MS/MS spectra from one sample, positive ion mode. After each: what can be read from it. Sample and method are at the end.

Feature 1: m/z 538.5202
82.0650	43	C5H8N+
95.0858	36
252.2688	114	C17H34N+
262.2519	67	C18H32N+
264.2685	999	C18H34N+
265.2716	166
282.2796	177	C18H36NO+
502.4943	56
520.5083	364	C34H66NO2+
521.5112	126
Level 3: Cer 18:1;O2/16:0 | C34H67NO3 | [M+H]+. RT = 1350 s

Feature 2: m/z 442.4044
81.0701	148	C6H9+
93.0713	58
95.0859	39	C7H11+
147.1174	42	C11H15+
149.1318	43	C11H17+
161.1327	36	C12H17+
442.4036	999	C30H52NO+ (precursor)
Ion formula C30H52NO+; adduct and structure open. RT = 1346 s

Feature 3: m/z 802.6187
86.0967	47	C5H12N+
103.0388	26
104.1071	975	C5H14NO+
105.1104	53
132.1021	376	C6H14NO2+
133.1053	20
178.1076	67	C7H16NO4+
184.0732	220	C9H12O4+•
185.0773	22
389.2693	21
530.2907	20
766.5392	20
800.6008	309
802.6180	999	C48H84NO8+ (precursor)
C48H84NO8+; most likely C48H83NO8 as [M+H]+. No structure assigned. Likely class: Glycerolipids. RT = 1333 s

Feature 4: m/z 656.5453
85.0290	51	C4H5O2+
132.1021	65	C6H14NO2+
144.1013	90	C7H14NO2+
236.1490	562	C10H22NO5+
237.1523	61
428.3379	145	C24H46NO5+
446.3474	585	C24H48NO6+
447.3493	136
654.5653	51
656.5445	999	C38H74NO7+ (precursor)
Lipid: DGTS 28:0 (C38H73NO7, [M+H]+). Only the total of carbons and double bonds is known. RT = 1338 s

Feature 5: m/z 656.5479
85.0286	56	C4H5O2+
132.1021	47	C6H14NO2+
144.1023	97	C7H14NO2+
162.1128	41	C7H16NO3+
236.1493	641	C10H22NO5+
237.1530	69
428.3354	146	C24H46NO5+
446.3476	644	C24H48NO6+
447.3500	114
656.5436	999	C38H74NO7+ (precursor)
DGTS 28:0, C38H73NO7, [M+H]+; DGTS or DGTA betaine lipid by its class-specific fragments. RT = 1339 s

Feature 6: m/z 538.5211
82.0650	31
252.2689	114	C17H34N+
256.2644	28
262.2535	49	C18H32N+
264.2692	999	C18H34N+
265.2724	171
282.2782	150	C18H36NO+
502.5002	43	C34H64NO+
520.5081	364	C34H66NO2+
521.5105	126
Fragments are those of a ceramide. Mass fits Cer 18:1;O2/16:0, C34H67NO3, as [M+H]+. RT = 1333 s

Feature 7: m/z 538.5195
82.0648	30
95.0853	26
252.2686	99	C17H34N+
262.2520	45	C18H32N+
264.2686	999	C18H34N+
265.2716	167
282.2794	134	C18H36NO+
502.4973	39
520.5077	357	C34H66NO2+
521.5104	116
[M+H]+ of Cer 18:1;O2/16:0, C34H67NO3 (rule-based lipid annotation). RT = 1334 s

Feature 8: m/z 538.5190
95.0863	39
252.2692	119	C17H34N+
262.2535	53	C18H32N+
264.2686	999	C18H34N+
265.2715	146
282.2793	134	C18H36NO+
502.4993	37
520.5081	304	C34H66NO2+
521.5114	106
Head-group and chain ions give ceramide: Cer 18:1;O2/16:0, C34H67NO3, [M+H]+. RT = 1348 s

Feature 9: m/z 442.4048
81.0702	121	C6H9+
95.0861	50	C7H11+
105.0702	43	C8H9+
107.0855	47	C8H11+
109.1006	42	C8H13+
147.1172	46	C11H15+
442.4042	999	C30H52NO+ (precursor)
Ion formula C30H52NO+; adduct and structure open. RT = 1348 s

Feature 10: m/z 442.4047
81.0700	166	C6H9+
95.0855	73	C7H11+
107.0867	51
442.4043	999	C30H52NO+ (precursor)
Ion formula C30H52NO+; adduct and structure open. RT = 1349 s

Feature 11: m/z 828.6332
86.0966	33	C5H12N+
104.1071	757	C5H14NO+
105.1116	30
132.1021	252	C6H14NO2+
178.1073	51	C7H16NO4+
184.0735	125	C9H12O4+•
828.6327	999	C50H86NO8+ (precursor)
Tentative composition C50H86NO8+. RT = 1350 s

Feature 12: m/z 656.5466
85.0282	64	C4H5O2+
132.1017	62	C6H14NO2+
144.1021	100	C7H14NO2+
162.1129	40	C7H16NO3+
236.1491	649	C10H22NO5+
237.1520	46
428.3383	158	C24H46NO5+
446.3478	680	C24H48NO6+
447.3508	184
654.5637	56
656.5449	999	C38H74NO7+ (precursor)
DGTS or DGTA betaine lipid; DGTS 28:0; C38H73NO7; [M+H]+. RT = 1336 s

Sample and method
Source: Orbicella faveolata
Acquired on: impact II
Study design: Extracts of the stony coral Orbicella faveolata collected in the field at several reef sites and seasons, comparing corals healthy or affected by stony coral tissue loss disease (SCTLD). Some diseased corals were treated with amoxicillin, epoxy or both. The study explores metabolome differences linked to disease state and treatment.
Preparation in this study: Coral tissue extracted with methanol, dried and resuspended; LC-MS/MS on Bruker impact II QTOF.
Health: healthy (SCTLD absent)
Time: Winter
Material: coral tissue extract
Setting: Sand
Study: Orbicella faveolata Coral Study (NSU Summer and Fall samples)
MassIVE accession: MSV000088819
